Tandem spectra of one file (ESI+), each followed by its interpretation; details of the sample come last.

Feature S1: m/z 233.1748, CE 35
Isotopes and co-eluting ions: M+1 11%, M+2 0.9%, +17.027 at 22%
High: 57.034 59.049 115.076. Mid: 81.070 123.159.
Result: Ion formula C12H25O4+; adduct and structure open. (p = 0.95). Eluted at 1267 s.
Structure candidates for C12H24O4 [M+H]+, most likely first: 2-(2-propan-2-yloxypropoxy)propyl propanoate, CCC(=O)OCC(C)OCC(C)OC(C)C, p=10%; CCC(O)C(C)C(=O)OCCCCC(C)O (in silico), p=7%; 1,5,9,13-tetraoxacyclohexadecane, C1COCCCOCCCOCCCOC1, p=7%; 1-(1-propoxypropan-2-yloxy)propan-2-yl propanoate, CCCOCC(C)OCC(C)OC(=O)CC (in silico), p=3%; none of these, p=73%
Assigned peaks: 57.034 C3H5O+; 59.049 C3H7O+; 81.070 C6H9+; 115.076 C6H11O2+

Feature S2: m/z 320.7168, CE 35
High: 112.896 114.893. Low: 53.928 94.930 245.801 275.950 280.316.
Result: Unknown. Eluted at 1268 s.

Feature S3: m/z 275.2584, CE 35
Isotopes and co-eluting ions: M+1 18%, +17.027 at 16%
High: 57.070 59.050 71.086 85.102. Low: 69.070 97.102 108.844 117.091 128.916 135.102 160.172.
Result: Likely formula C16H34O3 ([M+H]+, ion C16H35O3+). (p = 0.99). Eluted at 1269 s.
Structure candidates for C16H34O3 [M+H]+, most likely first: 1-(1-decoxypropan-2-yloxy)propan-2-ol, CCCCCCCCCCOCC(C)OCC(C)O, p=11%; CC(C)CCCC(C)CCOCC(C)OCC(C)O (in silico), p=8%; none of these, p=81%
Assigned peaks: 57.070 C4H9+; 59.050 C3H7O+; 69.070 C5H9+; 71.086 C5H11+; 85.102 C6H13+; 117.091 C6H13O2+; 135.102 C6H15O3+

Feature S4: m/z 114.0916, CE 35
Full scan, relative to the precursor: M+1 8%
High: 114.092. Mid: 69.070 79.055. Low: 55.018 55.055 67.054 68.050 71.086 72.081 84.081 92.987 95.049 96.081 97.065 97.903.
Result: Ion formula C6H12NO+; adduct and structure open. (p = 1.00). Eluted at 1269 s.
Assigned peaks: 55.018 C3H3O+; 55.055 C4H7+; 67.054 C5H7+; 68.050 C4H6N+; 69.070 C5H9+; 71.086 C5H11+; 72.081 C4H10N+; 79.055 C6H7+; 84.081 C5H10N+; 96.081 C6H10N+; 97.065 C6H9O+; 114.092 C6H12NO+ precursor

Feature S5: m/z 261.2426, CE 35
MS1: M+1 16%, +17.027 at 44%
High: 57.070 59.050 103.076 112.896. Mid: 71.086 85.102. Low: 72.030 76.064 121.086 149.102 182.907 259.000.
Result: Likely formula C15H32O3 ([M+H]+, ion C15H33O3+). (p = 0.96). Eluted at 1269 s.
Structure candidates for C15H32O3 [M+H]+, most likely first: 1-[2-(2-methoxyethoxy)ethoxy]decane, CCCCCCCCCCOCCOCCOC, p=45%; none of these, p=55%
Assigned peaks: 57.070 C4H9+; 59.050 C3H7O+; 71.086 C5H11+; 85.102 C6H13+; 103.076 C5H11O2+; 121.086 C5H13O3+

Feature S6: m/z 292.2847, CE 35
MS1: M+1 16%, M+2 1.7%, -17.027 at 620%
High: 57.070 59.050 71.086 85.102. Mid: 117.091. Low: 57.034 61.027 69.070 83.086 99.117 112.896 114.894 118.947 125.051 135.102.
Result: Likely formula C16H34O3 ([M+NH4]+, ion C16H38NO3+). (p = 0.95). Eluted at 1270 s.
Assigned peaks: 57.070 C4H9+; 59.050 C3H7O+; 69.070 C5H9+; 71.086 C5H11+; 85.102 C6H13+; 117.091 C6H13O2+; 135.102 C6H15O3+

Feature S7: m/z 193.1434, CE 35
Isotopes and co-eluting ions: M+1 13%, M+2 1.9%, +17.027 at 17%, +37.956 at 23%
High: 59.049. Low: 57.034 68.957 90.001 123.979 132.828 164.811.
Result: Likely formula C9H20O4 ([M+H]+, ion C9H21O4+). (p = 0.96). Eluted at 1270 s.
Structure candidates for C9H20O4 [M+H]+, most likely first: 2-[2-(2-hydroxypropoxy)propoxy]propan-1-ol, CC(O)COC(C)COC(C)CO, p=15%; 3-[3-(3-hydroxypropoxy)propoxy]propan-1-ol, OCCCOCCCOCCCO, p=7%; none of these, p=78%
Assigned peaks: 57.034 C3H5O+; 59.049 C3H7O+

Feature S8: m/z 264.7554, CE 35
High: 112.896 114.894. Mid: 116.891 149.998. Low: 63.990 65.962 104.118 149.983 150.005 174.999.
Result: Unknown. Eluted at 1274 s.

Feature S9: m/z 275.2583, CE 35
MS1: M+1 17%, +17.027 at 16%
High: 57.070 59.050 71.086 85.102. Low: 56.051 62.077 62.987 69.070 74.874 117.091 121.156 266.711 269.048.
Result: Likely formula C16H34O3 ([M+H]+, ion C16H35O3+). (p = 0.99). Eluted at 1274 s.
Structure candidates for C16H34O3 [M+H]+, most likely first: 1-(1-decoxypropan-2-yloxy)propan-2-ol, CCCCCCCCCCOCC(C)OCC(C)O, p=11%; CC(C)CCCC(C)CCOCC(C)OCC(C)O (in silico), p=8%; none of these, p=81%
Assigned peaks: 57.070 C4H9+; 59.050 C3H7O+; 71.086 C5H11+; 85.102 C6H13+; 117.091 C6H13O2+

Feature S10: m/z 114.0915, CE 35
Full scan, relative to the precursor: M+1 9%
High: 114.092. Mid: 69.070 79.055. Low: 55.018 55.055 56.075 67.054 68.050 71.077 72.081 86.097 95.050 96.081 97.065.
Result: Ion formula C6H12NO+; adduct and structure open. (p = 1.00). Eluted at 1274 s.
Assigned peaks: 55.018 C3H3O+; 55.055 C4H7+; 67.054 C5H7+; 68.050 C4H6N+; 69.070 C5H9+; 72.081 C4H10N+; 79.055 C6H7+; 86.097 C5H12N+; 96.081 C6H10N+; 97.065 C6H9O+; 114.092 C6H12NO+ precursor

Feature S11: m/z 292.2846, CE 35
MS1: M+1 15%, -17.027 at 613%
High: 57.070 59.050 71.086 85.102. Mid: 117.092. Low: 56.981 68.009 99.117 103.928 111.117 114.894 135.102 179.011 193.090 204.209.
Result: Likely formula C16H34O3 ([M+NH4]+, ion C16H38NO3+). (p = 0.95). Eluted at 1275 s.
Assigned peaks: 57.070 C4H9+; 59.050 C3H7O+; 71.086 C5H11+; 85.102 C6H13+; 117.092 C6H13O2+; 135.102 C6H15O3+

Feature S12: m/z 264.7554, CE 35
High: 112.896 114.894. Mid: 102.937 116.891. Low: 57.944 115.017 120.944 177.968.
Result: No confident match or formula. Eluted at 1279 s.

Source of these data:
Sample origin: Vibrio cholerae
Mass spectrometer: Thermo Fusion Orbitrap
Material: bacterial cells
Method: hilic pos
Strain: N16961 background
Study: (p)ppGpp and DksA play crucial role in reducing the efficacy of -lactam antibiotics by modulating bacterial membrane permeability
